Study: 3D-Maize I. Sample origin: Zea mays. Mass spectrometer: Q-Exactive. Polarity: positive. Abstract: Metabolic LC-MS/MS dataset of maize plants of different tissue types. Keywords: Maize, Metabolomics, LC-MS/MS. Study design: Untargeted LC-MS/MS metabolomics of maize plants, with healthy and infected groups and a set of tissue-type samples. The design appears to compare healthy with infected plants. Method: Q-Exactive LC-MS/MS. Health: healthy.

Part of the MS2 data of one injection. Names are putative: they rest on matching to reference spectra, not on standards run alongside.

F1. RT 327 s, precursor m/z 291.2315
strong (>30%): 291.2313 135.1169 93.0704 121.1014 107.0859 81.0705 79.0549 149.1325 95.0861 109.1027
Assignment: Ion formula C19H31O2+; adduct and structure open. Likely class: Fatty Acyls. (p = 1.00).
Annotated peaks: 79.0549 C6H7+ | 81.0705 C6H9+ | 93.0704 C7H9+ | 95.0861 C7H11+ | 107.0859 C8H11+ | 121.1014 C9H13+ | 135.1169 C10H15+ | 149.1325 C11H17+ | 291.2313 precursor

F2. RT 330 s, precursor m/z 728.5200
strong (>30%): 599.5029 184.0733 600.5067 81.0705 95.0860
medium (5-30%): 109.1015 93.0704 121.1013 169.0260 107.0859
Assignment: Ion formula probably C40H75NO8P+. (p = 0.79).
Annotated peaks: 81.0705 C6H9+ | 93.0704 C7H9+ | 95.0860 C7H11+ | 107.0859 C8H11+ | 109.1015 C8H13+ | 121.1013 C9H13+ | 169.0260 C4H10O5P+ | 184.0733 C5H15NO4P+ | 599.5029 C39H67O4+

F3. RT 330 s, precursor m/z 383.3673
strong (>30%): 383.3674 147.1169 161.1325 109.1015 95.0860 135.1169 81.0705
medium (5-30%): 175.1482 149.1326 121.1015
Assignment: Ion formula C28H47+; adduct and structure open. Likely class: Steroids and steroid derivatives. (p = 1.00).
Annotated peaks: 81.0705 C6H9+ | 95.0860 C7H11+ | 109.1015 C8H13+ | 121.1015 C9H13+ | 135.1169 C10H15+ | 147.1169 C11H15+ | 149.1326 C11H17+ | 161.1325 C12H17+ | 175.1482 C13H19+ | 383.3674 precursor
Ranked candidates: Campesterol, CC(C)C(C)CCC(C)C1CCC2C3CC=C4CC(O)CCC4(C)C3CCC12C as [M+H-H2O]+ (26%) | 6alpha-hydroxycampestanol, CC(C)C(C)CCC(C)C1CCC2C3CC(O)C4CC(O)CCC4(C)C3CCC12C as [M+H-2H2O]+ (4%) | not listed (70%)

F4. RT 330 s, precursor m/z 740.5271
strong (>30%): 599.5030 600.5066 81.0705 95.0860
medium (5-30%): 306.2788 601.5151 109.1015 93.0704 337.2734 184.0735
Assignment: Ion formula C41H75NO8P+; adduct and structure open. Likely class: Glycerophospholipids. (p = 1.00).
Annotated peaks: 81.0705 C6H9+ | 93.0704 C7H9+ | 95.0860 C7H11+ | 109.1015 C8H13+ | 184.0735 C5H15NO4P+ | 306.2788 C20H36NO+ | 337.2734 C21H37O3+ | 599.5030 C39H67O4+

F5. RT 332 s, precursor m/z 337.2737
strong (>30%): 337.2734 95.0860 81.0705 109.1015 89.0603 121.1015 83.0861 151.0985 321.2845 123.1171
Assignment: Ion formula C21H37O3+; adduct and structure open. (p = 1.00).
Annotated peaks: 81.0705 C6H9+ | 83.0861 C6H11+ | 95.0860 C7H11+ | 109.1015 C8H13+ | 121.1015 C9H13+ | 123.1171 C9H15+ | 337.2734 precursor

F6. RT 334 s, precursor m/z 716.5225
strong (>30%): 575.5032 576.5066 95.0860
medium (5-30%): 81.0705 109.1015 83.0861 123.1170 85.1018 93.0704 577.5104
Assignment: Lipid: PE 34:2 (C39H74NO8P, [M+H]+).
Annotated peaks: 81.0705 C6H9+ | 83.0861 C6H11+ | 85.1018 C6H13+ | 93.0704 C7H9+ | 95.0860 C7H11+ | 109.1015 C8H13+ | 123.1170 C9H15+ | 575.5032 C37H67O4+

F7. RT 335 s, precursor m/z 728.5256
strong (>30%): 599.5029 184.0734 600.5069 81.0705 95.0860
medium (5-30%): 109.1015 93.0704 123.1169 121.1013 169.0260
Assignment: PC 32:3, C40H74NO8P, [M+H]+; phosphatidylcholine by its class-specific fragments. Sum composition; the individual chains are not resolved.
Annotated peaks: 81.0705 C6H9+ | 93.0704 C7H9+ | 95.0860 C7H11+ | 109.1015 C8H13+ | 121.1013 C9H13+ | 123.1169 C9H15+ | 169.0260 C4H10O5P+ | 184.0734 C5H15NO4P+ | 599.5029 C39H67O4+

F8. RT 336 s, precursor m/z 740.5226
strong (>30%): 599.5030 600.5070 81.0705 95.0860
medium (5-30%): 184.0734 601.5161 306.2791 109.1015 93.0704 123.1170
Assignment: Ion formula C41H75NO8P+; adduct and structure open. Likely class: Glycerophospholipids. (p = 1.00).
Annotated peaks: 81.0705 C6H9+ | 93.0704 C7H9+ | 95.0860 C7H11+ | 109.1015 C8H13+ | 123.1170 C9H15+ | 184.0734 C5H15NO4P+ | 306.2791 C20H36NO+ | 599.5030 C39H67O4+

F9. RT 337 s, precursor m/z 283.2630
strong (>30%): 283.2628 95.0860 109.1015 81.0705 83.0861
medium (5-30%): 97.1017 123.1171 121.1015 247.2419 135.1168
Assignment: C18H34O2, [M+H]+: FA 18:1 or an isomer (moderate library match). (fatty acid).
Annotated peaks: 81.0705 C6H9+ | 83.0861 C6H11+ | 95.0860 C7H11+ | 97.1017 C7H13+ | 109.1015 C8H13+ | 121.1015 C9H13+ | 123.1171 C9H15+ | 135.1168 C10H15+ | 247.2419 C18H31+ | 283.2628 precursor

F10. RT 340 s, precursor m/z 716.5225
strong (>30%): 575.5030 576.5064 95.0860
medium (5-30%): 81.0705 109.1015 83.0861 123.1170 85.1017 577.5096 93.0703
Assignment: Lipid: PE 34:2 (C39H74NO8P, [M+H]+).
Annotated peaks: 81.0705 C6H9+ | 83.0861 C6H11+ | 85.1017 C6H13+ | 93.0703 C7H9+ | 95.0860 C7H11+ | 109.1015 C8H13+ | 123.1170 C9H15+ | 575.5030 C37H67O4+

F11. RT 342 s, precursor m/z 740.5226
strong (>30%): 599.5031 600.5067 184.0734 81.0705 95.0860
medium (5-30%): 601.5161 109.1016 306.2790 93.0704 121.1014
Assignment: Ion formula C41H75NO8P+; adduct and structure open. Likely class: Glycerophospholipids. (p = 0.92).
Annotated peaks: 81.0705 C6H9+ | 93.0704 C7H9+ | 95.0860 C7H11+ | 109.1016 C8H13+ | 121.1014 C9H13+ | 184.0734 C5H15NO4P+ | 306.2790 C20H36NO+ | 599.5031 C39H67O4+

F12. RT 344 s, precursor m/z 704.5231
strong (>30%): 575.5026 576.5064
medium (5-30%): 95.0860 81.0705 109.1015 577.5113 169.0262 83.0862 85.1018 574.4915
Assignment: Ion formula C38H75NO8P+; adduct and structure open. Likely class: Glycerophospholipids. (p = 0.97).
Annotated peaks: 81.0705 C6H9+ | 83.0862 C6H11+ | 85.1018 C6H13+ | 95.0860 C7H11+ | 109.1015 C8H13+ | 169.0262 C4H10O5P+ | 575.5026 C37H67O4+

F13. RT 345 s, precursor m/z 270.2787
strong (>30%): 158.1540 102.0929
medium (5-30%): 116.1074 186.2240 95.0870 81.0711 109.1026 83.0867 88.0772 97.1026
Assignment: Unknown.

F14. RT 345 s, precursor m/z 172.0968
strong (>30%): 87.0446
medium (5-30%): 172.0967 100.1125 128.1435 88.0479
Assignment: Ion formula C8H14NO3+; adduct and structure open. (p = 0.99).
Annotated peaks: 87.0446 C4H7O2+ | 100.1125 C6H14N+ | 172.0967 precursor

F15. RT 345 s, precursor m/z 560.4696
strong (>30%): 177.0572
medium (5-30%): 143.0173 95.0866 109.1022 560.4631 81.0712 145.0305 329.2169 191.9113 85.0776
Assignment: Not annotated.

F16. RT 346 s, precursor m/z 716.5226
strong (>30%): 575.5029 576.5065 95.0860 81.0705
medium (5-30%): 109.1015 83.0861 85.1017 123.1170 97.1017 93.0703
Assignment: PE 34:2, C39H74NO8P, [M+H]+; phosphatidylethanolamine by its class-specific fragments.
Annotated peaks: 81.0705 C6H9+ | 83.0861 C6H11+ | 85.1017 C6H13+ | 93.0703 C7H9+ | 95.0860 C7H11+ | 97.1017 C7H13+ | 109.1015 C8H13+ | 123.1170 C9H15+ | 575.5029 C37H67O4+

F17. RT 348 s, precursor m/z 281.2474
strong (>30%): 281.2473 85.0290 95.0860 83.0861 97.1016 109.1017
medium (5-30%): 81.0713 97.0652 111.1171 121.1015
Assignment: Ion formula C18H33O2+; adduct and structure open. (p = 1.00).
Annotated peaks: 83.0861 C6H11+ | 85.0290 C4H5O2+ | 95.0860 C7H11+ | 97.0652 C6H9O+ | 97.1016 C7H13+ | 109.1017 C8H13+ | 111.1171 C8H15+ | 121.1015 C9H13+ | 281.2473 precursor

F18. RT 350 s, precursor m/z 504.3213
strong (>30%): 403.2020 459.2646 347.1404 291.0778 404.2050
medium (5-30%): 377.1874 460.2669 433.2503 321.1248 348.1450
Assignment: No confident match or formula.

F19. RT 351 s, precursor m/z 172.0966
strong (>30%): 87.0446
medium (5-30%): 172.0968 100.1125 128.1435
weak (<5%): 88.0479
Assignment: Ion formula C8H14NO3+; adduct and structure open. (p = 0.99).
Annotated peaks: 87.0446 C4H7O2+ | 100.1125 C6H14N+ | 172.0968 precursor

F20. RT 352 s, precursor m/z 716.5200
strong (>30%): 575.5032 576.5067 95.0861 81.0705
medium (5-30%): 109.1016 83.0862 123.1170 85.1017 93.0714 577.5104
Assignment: Level 3: PE 34:2 | C39H74NO8P | [M+H]+. Sum composition; the individual chains are not resolved.
Annotated peaks: 81.0705 C6H9+ | 83.0862 C6H11+ | 85.1017 C6H13+ | 95.0861 C7H11+ | 109.1016 C8H13+ | 123.1170 C9H15+ | 575.5032 C37H67O4+

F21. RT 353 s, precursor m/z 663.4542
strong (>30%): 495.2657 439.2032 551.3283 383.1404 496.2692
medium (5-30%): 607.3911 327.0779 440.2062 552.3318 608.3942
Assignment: Neutral formula C42H63O4P ([M+H]+); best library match Tris(2,4-di-tert-butylphenyl)phosphate, SMILES CC(C)(C)c1ccc(OP(=O)(Oc2ccc(C(C)(C)C)cc2C(C)(C)C)Oc2ccc(C(C)(C)C)cc2C(C)(C)C)c(C(C)(C)C)c1. Belongs to Organic acids and derivatives / Organic phosphoric acids and derivatives.
Annotated peaks: 327.0779 C18H16O4P+ | 383.1404 C22H24O4P+ | 439.2032 C26H32O4P+ | 495.2657 C30H40O4P+ | 551.3283 C34H48O4P+ | 607.3911 C38H56O4P+

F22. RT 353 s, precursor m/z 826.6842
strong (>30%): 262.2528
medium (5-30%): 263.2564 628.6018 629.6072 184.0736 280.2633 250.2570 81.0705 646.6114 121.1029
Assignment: No annotation.

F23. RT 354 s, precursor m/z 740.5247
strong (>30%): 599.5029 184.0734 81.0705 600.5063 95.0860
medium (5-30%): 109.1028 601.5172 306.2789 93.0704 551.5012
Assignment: Ion formula C41H75NO8P+; adduct and structure open. Likely class: Glycerophospholipids. (p = 0.92).
Annotated peaks: 81.0705 C6H9+ | 93.0704 C7H9+ | 95.0860 C7H11+ | 184.0734 C5H15NO4P+ | 306.2789 C20H36NO+ | 599.5029 C39H67O4+

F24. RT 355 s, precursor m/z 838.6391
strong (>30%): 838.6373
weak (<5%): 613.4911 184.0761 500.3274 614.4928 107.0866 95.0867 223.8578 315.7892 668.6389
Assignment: No confident match or formula.

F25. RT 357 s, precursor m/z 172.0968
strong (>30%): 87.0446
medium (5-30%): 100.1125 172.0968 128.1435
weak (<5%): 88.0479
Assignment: Ion formula C8H14NO3+; adduct and structure open. (p = 0.99).
Annotated peaks: 87.0446 C4H7O2+ | 100.1125 C6H14N+ | 172.0968 precursor

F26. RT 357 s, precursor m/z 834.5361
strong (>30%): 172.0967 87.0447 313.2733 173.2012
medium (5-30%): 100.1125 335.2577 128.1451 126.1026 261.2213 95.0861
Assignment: Ion formula C41H81NNaO12S+; adduct and structure open. This ion alone may not settle the call. (p = 0.94).
Annotated peaks: 87.0447 C4H7O2+ | 95.0861 C7H11+ | 100.1125 C6H14N+ | 172.0967 C8H14NO3+ | 261.2213 C18H29O+ | 313.2733 C19H37O3+

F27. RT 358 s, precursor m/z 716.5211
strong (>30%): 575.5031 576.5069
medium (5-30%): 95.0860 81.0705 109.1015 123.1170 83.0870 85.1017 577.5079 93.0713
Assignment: Lipid: PE 34:2 (C39H74NO8P, [M+H]+).
Annotated peaks: 81.0705 C6H9+ | 85.1017 C6H13+ | 95.0860 C7H11+ | 109.1015 C8H13+ | 123.1170 C9H15+ | 575.5031 C37H67O4+

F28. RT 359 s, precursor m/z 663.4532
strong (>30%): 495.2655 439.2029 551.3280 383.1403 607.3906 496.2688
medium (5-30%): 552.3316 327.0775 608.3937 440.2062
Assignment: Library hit: Tris(2,4-di-tert-butylphenyl)phosphate; C42H63O4P; [M+H]+; CC(C)(C)c1ccc(OP(=O)(Oc2ccc(C(C)(C)C)cc2C(C)(C)C)Oc2ccc(C(C)(C)C)cc2C(C)(C)C)c(C(C)(C)C)c1. (Organic acids and derivatives / Organic phosphoric acids and derivatives).
Annotated peaks: 327.0775 C18H16O4P+ | 383.1403 C22H24O4P+ | 439.2029 C26H32O4P+ | 495.2655 C30H40O4P+ | 551.3280 C34H48O4P+ | 607.3906 C38H56O4P+

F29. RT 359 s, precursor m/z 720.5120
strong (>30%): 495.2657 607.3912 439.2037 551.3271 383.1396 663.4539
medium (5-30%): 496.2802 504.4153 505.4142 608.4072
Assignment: Not annotated.

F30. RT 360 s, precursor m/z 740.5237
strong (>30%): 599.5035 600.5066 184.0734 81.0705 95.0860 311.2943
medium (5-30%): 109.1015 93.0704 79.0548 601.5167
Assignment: Ion formula C41H75NO8P+; adduct and structure open. Likely class: Glycerophospholipids. (p = 0.92).
Annotated peaks: 79.0548 C6H7+ | 81.0705 C6H9+ | 93.0704 C7H9+ | 95.0860 C7H11+ | 109.1015 C8H13+ | 184.0734 C5H15NO4P+ | 311.2943 C20H39O2+ | 599.5035 C39H67O4+

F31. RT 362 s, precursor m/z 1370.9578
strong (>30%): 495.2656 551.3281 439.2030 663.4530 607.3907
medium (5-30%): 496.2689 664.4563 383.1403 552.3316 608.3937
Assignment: Unknown.

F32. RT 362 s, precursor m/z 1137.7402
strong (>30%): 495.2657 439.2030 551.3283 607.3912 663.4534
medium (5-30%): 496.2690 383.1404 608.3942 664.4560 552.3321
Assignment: No annotation.

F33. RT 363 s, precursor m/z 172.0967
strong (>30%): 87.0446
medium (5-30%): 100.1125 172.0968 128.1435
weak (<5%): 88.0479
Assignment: Ion formula C8H14NO3+; adduct and structure open. (p = 0.99).
Annotated peaks: 87.0446 C4H7O2+ | 100.1125 C6H14N+ | 172.0968 precursor

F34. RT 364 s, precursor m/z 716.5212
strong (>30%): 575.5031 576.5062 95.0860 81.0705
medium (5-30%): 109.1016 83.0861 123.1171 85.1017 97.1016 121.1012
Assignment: [M+H]+ of PE 34:2, C39H74NO8P (rule-based lipid annotation).
Annotated peaks: 81.0705 C6H9+ | 83.0861 C6H11+ | 85.1017 C6H13+ | 95.0860 C7H11+ | 97.1016 C7H13+ | 109.1016 C8H13+ | 121.1012 C9H13+ | 123.1171 C9H15+ | 575.5031 C37H67O4+

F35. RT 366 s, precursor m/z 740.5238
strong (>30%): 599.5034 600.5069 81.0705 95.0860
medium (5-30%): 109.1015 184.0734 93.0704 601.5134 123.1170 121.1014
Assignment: Ion formula C41H75NO8P+; adduct and structure open. Likely class: Glycerophospholipids. (p = 1.00).
Annotated peaks: 81.0705 C6H9+ | 93.0704 C7H9+ | 95.0860 C7H11+ | 109.1015 C8H13+ | 121.1014 C9H13+ | 123.1170 C9H15+ | 184.0734 C5H15NO4P+ | 599.5034 C39H67O4+

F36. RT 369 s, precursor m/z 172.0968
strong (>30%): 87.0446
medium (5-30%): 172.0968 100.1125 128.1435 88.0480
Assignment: Ion formula C8H14NO3+; adduct and structure open. (p = 0.99).
Annotated peaks: 87.0446 C4H7O2+ | 100.1125 C6H14N+ | 172.0968 precursor

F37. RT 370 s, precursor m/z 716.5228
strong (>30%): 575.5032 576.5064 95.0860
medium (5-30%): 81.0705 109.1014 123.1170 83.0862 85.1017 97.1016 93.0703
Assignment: Fragments are those of a phosphatidylethanolamine. Mass fits PE 34:2, C39H74NO8P, as [M+H]+.
Annotated peaks: 81.0705 C6H9+ | 83.0862 C6H11+ | 85.1017 C6H13+ | 93.0703 C7H9+ | 95.0860 C7H11+ | 97.1016 C7H13+ | 109.1014 C8H13+ | 123.1170 C9H15+ | 575.5032 C37H67O4+

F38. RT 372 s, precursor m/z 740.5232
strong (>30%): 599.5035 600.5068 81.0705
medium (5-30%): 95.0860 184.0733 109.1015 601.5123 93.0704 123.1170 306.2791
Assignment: Ion formula C41H75NO8P+; adduct and structure open. Likely class: Glycerophospholipids. (p = 1.00).
Annotated peaks: 81.0705 C6H9+ | 93.0704 C7H9+ | 95.0860 C7H11+ | 109.1015 C8H13+ | 123.1170 C9H15+ | 184.0733 C5H15NO4P+ | 306.2791 C20H36NO+ | 599.5035 C39H67O4+
